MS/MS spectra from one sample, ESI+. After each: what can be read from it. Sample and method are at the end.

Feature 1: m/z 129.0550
mz=79.0547 int=18, mz=81.0702 int=72, mz=83.0494 int=648 (C5H7O+ loss of CH2O2), mz=83.0858 int=84, mz=85.0287 int=909 (C4H5O2+ loss of C2H4O), mz=85.0652 int=33, mz=86.0603 int=48, mz=87.0443 int=73 (C4H7O2+ loss of C2H2O), mz=91.0543 int=57, mz=93.0701 int=178, mz=95.0493 int=34, mz=97.0286 int=34, mz=99.0440 int=32, mz=99.0806 int=80, mz=101.0249 int=30, mz=101.0599 int=190 (C5H9O2+ loss of CO), mz=106.0043 int=25, mz=111.0443 int=286 (C6H7O2+ loss of H2O), mz=111.0806 int=688, mz=129.0548 int=999 (precursor)
What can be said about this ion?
Ion formula C6H9O3+; adduct and structure open. Estimated probability 1.00. tR 0.5 min.

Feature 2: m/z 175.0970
mz=83.0495 int=63 (C5H7O+ loss of C3H8O3), mz=83.0857 int=49 (C6H11+ loss of C2H4O4), mz=84.0446 int=146, mz=85.0286 int=52 (C4H5O2+ loss of C4H10O2), mz=85.0479 int=202, mz=85.0652 int=45 (C5H9O+ loss of C3H6O3), mz=87.0443 int=106 (C4H7O2+ loss of C4H8O2), mz=89.0235 int=999 (C3H5O3+ loss of C5H10O), mz=91.0546 int=39, mz=93.0700 int=40, mz=97.0287 int=77 (C5H5O2+ loss of C3H10O2), mz=97.0650 int=276 (C6H9O+ loss of C2H6O3), mz=99.0442 int=71 (C5H7O2+ loss of C3H8O2), mz=101.0600 int=100 (C5H9O2+ loss of C3H6O2), mz=103.0392 int=41 (C4H7O3+ loss of C4H8O), mz=111.0444 int=58 (C6H7O2+ loss of C2H8O2), mz=111.0807 int=162 (C7H11O+ loss of CH2O2 + H2O), mz=113.0236 int=741 (C5H5O3+ loss of C3H10O), mz=115.0393 int=65 (C5H7O3+ loss of C3H8O), mz=115.0756 int=238 (C6H11O2+ loss of C2H4O2), mz=116.0710 int=54, mz=119.0854 int=32, mz=127.0752 int=30, mz=129.0549 int=120 (C6H9O3+ loss of C2H6O), mz=129.0726 int=31, mz=129.0909 int=62 (C7H13O2+ loss of CH2O2), mz=129.1105 int=113, mz=131.0341 int=208 (C5H7O4+ loss of C3H8), mz=131.0546 int=27, mz=132.9581 int=35, mz=133.0497 int=120 (C5H9O4+ loss of C3H6), mz=139.0755 int=272 (C8H11O2+ loss of 2 H2O), mz=147.0806 int=41, mz=157.0497 int=127, mz=157.0693 int=31, mz=157.0865 int=106 (C8H13O3+ loss of H2O)
Best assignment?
C8H15O4+; most likely C8H14O4 as [M+H]+. No structure assigned. Estimated probability 0.89. tR 0.5 min.

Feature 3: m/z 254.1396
mz=87.0442 int=82 (C4H7O2+ loss of C9H13NO2), mz=88.0758 int=29, mz=103.0544 int=32, mz=110.0602 int=48 (C6H8NO+ loss of C7H12O3), mz=111.0680 int=24, mz=112.0759 int=50 (C6H10NO+ loss of C7H10O3), mz=116.0706 int=20, mz=120.0811 int=112 (C8H10N+ loss of C5H10O4), mz=124.0758 int=37, mz=131.0491 int=34, mz=139.0994 int=153, mz=146.0966 int=20, mz=162.0913 int=22, mz=163.0996 int=49, mz=164.1075 int=53 (C10H14NO+ loss of C3H6O3), mz=166.0864 int=36, mz=180.1017 int=27, mz=190.0867 int=22, mz=190.1231 int=39, mz=208.0983 int=35, mz=208.1335 int=999 (C12H18NO2+ loss of CH2O2), mz=218.1180 int=37, mz=236.0918 int=28, mz=236.1280 int=85 (C13H18NO3+ loss of H2O), mz=254.1389 int=546 (precursor)
Annotation?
C13H20NO4+; most likely C13H19NO4 as [M+H]+. No structure assigned. Class: Carboxylic acids and derivatives. Estimated probability 0.95. tR 0.7 min.
Chance of each structure for C13H19NO4 [M+H]+: 2-[bis(2-hydroxyethyl)amino]-3-phenylpropanoic acid, O=C(O)C(Cc1ccccc1)N(CCO)CCO, p=0.39; something else, p=0.61

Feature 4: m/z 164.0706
mz=108.0446 int=69 (C6H6NO+ loss of C3H4O), mz=109.0412 int=21, mz=118.0464 int=35, mz=118.0651 int=52 (C8H8N+ loss of CH2O2), mz=136.0759 int=330 (C8H10NO+ loss of CO), mz=146.0603 int=999 (C9H8NO+ loss of H2O), mz=146.0969 int=66, mz=164.0705 int=330 (precursor)
Annotation?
C9H10NO2+; most likely C9H9NO2 as [M+H]+. No structure assigned. Estimated probability 0.75. tR 0.9 min.

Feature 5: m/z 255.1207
mz=81.0701 int=19 (C6H9+ loss of C5H11NaO5), mz=83.0493 int=30 (C5H7O+ loss of C6H13NaO4), mz=93.0699 int=17 (C7H9+ loss of C4H11NaO5), mz=95.0495 int=25 (C6H7O+ loss of C5H13NaO4), mz=97.0648 int=22 (C6H9O+ loss of C5H11NaO4), mz=99.0442 int=51 (C5H7O2+ loss of C6H13NaO3), mz=105.0701 int=23 (C8H9+ loss of C3H11NaO5), mz=107.0853 int=21 (C8H11+ loss of C3H9NaO5), mz=109.0649 int=41 (C7H9O+ loss of C4H11NaO4), mz=111.0448 int=15 (C6H7O2+ loss of C5H13NaO3), mz=111.0806 int=21 (C7H11O+ loss of C4H9NaO4), mz=121.0647 int=22 (C8H9O+ loss of C3H11NaO4), mz=121.8850 int=14, mz=125.0598 int=20 (C7H9O2+ loss of C4H11NaO3), mz=135.0803 int=23, mz=137.0594 int=20 (C8H9O2+ loss of C3H11NaO3), mz=149.0960 int=34, mz=151.0754 int=19 (C9H11O2+ loss of C2H9NaO3), mz=153.0911 int=22 (C9H13O2+ loss of C2H7NaO3), mz=161.0973 int=17 (C11H13O+ loss of H7NaO4), mz=167.0709 int=28 (C9H11O3+ loss of C2H9NaO2), mz=177.0909 int=26 (C11H13O2+ loss of H7NaO3), mz=181.0853 int=22 (C10H13O3+ loss of CH7NaO2), mz=194.9332 int=16, mz=195.1003 int=19 (C9H16NaO3+ loss of C2H4O2), mz=197.0782 int=19 (C8H14NaO4+ loss of C3H6O), mz=209.0791 int=21 (C9H14NaO4+ loss of C2H6O), mz=219.1505 int=34, mz=223.0948 int=73 (C10H16NaO4+ loss of CH4O), mz=227.0609 int=17, mz=237.1098 int=115 (C11H18NaO4+ loss of H2O), mz=237.1610 int=42, mz=255.1206 int=999 (precursor)
Which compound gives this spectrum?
C11H20NaO5+; most likely C11H20O5 as [M+Na]+. No structure assigned. Estimated probability 0.95. tR 1.1 min.

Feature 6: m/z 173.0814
mz=81.0702 int=447 (C6H9+ loss of C2H4O4), mz=83.0495 int=206 (C5H7O+ loss of C3H6O3), mz=85.0284 int=72 (C4H5O2+ loss of C4H8O2), mz=85.0652 int=56 (C5H9O+ loss of C3H4O3), mz=89.0231 int=32 (C3H5O3+ loss of C5H8O), mz=91.0542 int=49 (C7H7+ loss of CH6O4), mz=93.0702 int=57 (C7H9+ loss of CH4O4), mz=95.0491 int=62 (C6H7O+ loss of C2H6O3), mz=95.0856 int=59 (C7H11+ loss of CH2O4), mz=97.0649 int=50 (C6H9O+ loss of C2H4O3), mz=99.0440 int=217 (C5H7O2+ loss of C3H6O2), mz=99.0806 int=144 (C6H11O+ loss of C2H2O3), mz=101.0599 int=225 (C5H9O2+ loss of C3H4O2), mz=103.0390 int=32 (C4H7O3+ loss of C4H6O), mz=109.0649 int=568 (C7H9O+ loss of CH2O2 + H2O), mz=111.0443 int=571 (C6H7O2+ loss of C2H6O2), mz=113.0598 int=209 (C6H9O2+ loss of C2H4O2), mz=117.0698 int=42, mz=119.0489 int=31 (C8H7O+ loss of 3 H2O), mz=122.0194 int=104, mz=127.0757 int=318 (C7H11O2+ loss of CH2O2), mz=129.0548 int=195 (C6H9O3+ loss of C2H4O), mz=130.0468 int=42, mz=131.0853 int=100, mz=137.0600 int=729 (C8H9O2+ loss of 2 H2O), mz=137.0955 int=43, mz=138.0443 int=51, mz=145.0652 int=49, mz=145.1011 int=63, mz=150.0142 int=131, mz=155.0705 int=509 (C8H11O3+ loss of H2O), mz=155.1065 int=117, mz=161.0482 int=36, mz=173.0815 int=999 (precursor)
Annotation?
Ion formula C8H13O4+; adduct and structure open. Estimated probability 1.00. tR 1.3 min.

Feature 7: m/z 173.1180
mz=81.0702 int=320 (C6H9+ loss of C3H8O3), mz=83.0493 int=177 (C5H7O+ loss of C4H10O2), mz=85.0652 int=86 (C5H9O+ loss of C4H8O2), mz=91.0544 int=58 (C7H7+ loss of C2H10O3), mz=95.0855 int=87 (C7H11+ loss of C2H6O3), mz=97.0652 int=74 (C6H9O+ loss of C3H8O2), mz=99.0031 int=77, mz=99.0442 int=999 (C5H7O2+ loss of C4H10O), mz=99.0804 int=165 (C6H11O+ loss of C3H6O2), mz=101.0598 int=504 (C5H9O2+ loss of C4H8O), mz=109.0649 int=245 (C7H9O+ loss of C2H8O2), mz=111.0442 int=209 (C6H7O2+ loss of C3H10O), mz=113.0597 int=671 (C6H9O2+ loss of C3H8O), mz=122.0196 int=160, mz=127.0390 int=51, mz=127.0754 int=216 (C7H11O2+ loss of C2H6O), mz=129.0546 int=166 (C6H9O3+ loss of C3H8), mz=130.0469 int=70, mz=131.0858 int=153, mz=131.9745 int=79, mz=137.0596 int=145, mz=137.0967 int=62 (C9H13O+ loss of 2 H2O), mz=145.1012 int=193, mz=150.0142 int=226, mz=155.0706 int=202, mz=155.1069 int=213 (C9H15O2+ loss of H2O), mz=161.0480 int=83
Best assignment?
Ion formula C9H17O3+; adduct and structure open. Estimated probability 0.90. tR 1.4 min.

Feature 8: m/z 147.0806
mz=84.9601 int=20, mz=91.0544 int=215 (C7H7+ loss of C3H4O), mz=105.0701 int=138 (C8H9+ loss of C2H2O), mz=117.0701 int=79 (C9H9+ loss of CH2O), mz=119.0496 int=38, mz=119.0857 int=999 (C9H11+ loss of CO), mz=123.9645 int=107, mz=129.0699 int=109 (C10H9+ loss of H2O), mz=132.0571 int=25, mz=147.0806 int=975 (precursor)
Best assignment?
Ion formula C10H11O+; adduct and structure open. Estimated probability 1.00. tR 1.5 min.

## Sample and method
Acquired on: Q Exactive
Run type: blank
Title: Homechem LCMS data
Tags: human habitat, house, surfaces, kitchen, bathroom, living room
